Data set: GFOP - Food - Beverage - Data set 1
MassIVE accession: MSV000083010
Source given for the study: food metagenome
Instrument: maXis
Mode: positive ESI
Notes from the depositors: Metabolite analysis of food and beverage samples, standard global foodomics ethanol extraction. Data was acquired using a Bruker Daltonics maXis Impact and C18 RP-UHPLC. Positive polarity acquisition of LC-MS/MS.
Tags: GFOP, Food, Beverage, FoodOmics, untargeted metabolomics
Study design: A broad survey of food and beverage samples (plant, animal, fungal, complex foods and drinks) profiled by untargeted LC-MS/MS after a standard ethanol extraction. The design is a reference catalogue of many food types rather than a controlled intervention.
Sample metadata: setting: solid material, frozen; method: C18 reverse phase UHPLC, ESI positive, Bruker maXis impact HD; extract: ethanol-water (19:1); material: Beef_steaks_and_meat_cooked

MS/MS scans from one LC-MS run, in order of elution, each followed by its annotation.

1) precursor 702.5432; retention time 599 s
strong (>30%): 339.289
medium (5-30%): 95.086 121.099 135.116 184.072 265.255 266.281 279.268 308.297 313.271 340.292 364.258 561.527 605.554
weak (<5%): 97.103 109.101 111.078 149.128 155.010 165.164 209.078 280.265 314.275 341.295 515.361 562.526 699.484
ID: Ion formula C39H77NO7P+; adduct and structure open. Class: Glycerophospholipids.
Peak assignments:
- 339.289 = C21H39O3+
- 313.271 = C19H37O3+
- 279.268 = C19H35O+
- 266.281 = C18H36N+
- 165.164 = C12H21+
- 135.116 = C10H15+
- 121.099 = C9H13+
- 109.101 = C8H13+
- 95.086 = C7H11+

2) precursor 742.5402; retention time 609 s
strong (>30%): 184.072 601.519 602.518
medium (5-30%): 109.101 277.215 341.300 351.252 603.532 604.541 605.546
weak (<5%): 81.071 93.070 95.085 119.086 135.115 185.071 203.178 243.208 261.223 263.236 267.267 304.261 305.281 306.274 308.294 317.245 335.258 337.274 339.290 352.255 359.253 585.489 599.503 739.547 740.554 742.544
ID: Ion formula C41H77NO8P+; adduct and structure open.
Peak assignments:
- 605.546 = C39H73O4+ (C2H4NO4P lost)
- 603.532 = C39H71O4+ (C2H6NO4P lost)
- 602.518 = C35H73NO4P+ (C6H4O4 lost)
- 601.519 = C39H69O4+ (C2H8NO4P lost)
- 599.503 = C39H67O4+ (C2H10NO4P lost)
- 351.252 = C21H35O4+
- 341.300 = C21H41O3+
- 317.245 = C21H33O2+
- 304.261 = C20H34NO+
- 277.215 = C18H29O2+
- 267.267 = C18H35O+
- 109.101 = C8H13+

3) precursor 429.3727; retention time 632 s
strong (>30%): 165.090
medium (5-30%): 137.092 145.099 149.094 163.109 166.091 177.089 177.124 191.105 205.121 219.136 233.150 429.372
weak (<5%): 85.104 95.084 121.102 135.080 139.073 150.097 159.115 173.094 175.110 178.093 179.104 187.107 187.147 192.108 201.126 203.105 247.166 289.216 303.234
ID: Ion formula C29H49O2+; adduct and structure open. Class: Prenol lipids.
Ranked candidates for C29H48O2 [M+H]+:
- Cc1c(C)c2c(c(C)c1O)CCC(C)(C=CCC(C)CCCC(C)CCCC(C)C)O2 (0.26)
- not listed (0.74)
Peak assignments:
- 429.372 = C29H49O2+ precursor
- 247.166 = C16H23O2+ (C13H26 lost)
- 233.150 = C15H21O2+ (C14H28 lost)
- 219.136 = C14H19O2+
- 205.121 = C13H17O2+
- 203.105 = C13H15O2+
- 191.105 = C12H15O2+
- 177.124 = C12H17O+
- 177.089 = C11H13O2+
- 165.090 = C10H13O2+
- 163.109 = C11H15O+
- 149.094 = C10H13O+
- 145.099 = C11H13+

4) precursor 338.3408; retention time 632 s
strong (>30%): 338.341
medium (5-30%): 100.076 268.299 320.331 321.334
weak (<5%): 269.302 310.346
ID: Best ion formula, uncertain: C22H44NO+.
Peak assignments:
- 338.341 = C22H44NO+ precursor
- 320.331 = C22H42N+ (H2O lost)
- 310.346 = C21H44N+ (CO lost)
- 268.299 = C18H38N+ (C4H6O lost)
- 100.076 = C5H10NO+

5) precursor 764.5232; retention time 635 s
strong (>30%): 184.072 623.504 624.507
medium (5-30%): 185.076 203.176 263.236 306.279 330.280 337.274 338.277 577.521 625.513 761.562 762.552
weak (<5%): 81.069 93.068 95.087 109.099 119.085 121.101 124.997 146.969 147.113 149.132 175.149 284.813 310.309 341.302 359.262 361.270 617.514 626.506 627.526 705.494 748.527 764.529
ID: Ion formula C43H75NO8P+; adduct and structure open. Class: Glycerophospholipids.
Peak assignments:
- 623.504 = C41H67O4+ (C2H8NO4P lost)
- 577.521 = C37H69O4+ (C6H6NO4P lost)
- 361.270 = C23H37O3+
- 330.280 = C22H36NO+
- 306.279 = C20H36NO+
- 263.236 = C18H31O+
- 203.176 = C15H23+
- 149.132 = C11H17+
- 119.085 = C9H11+
- 109.099 = C8H13+
- 93.068 = C7H9+
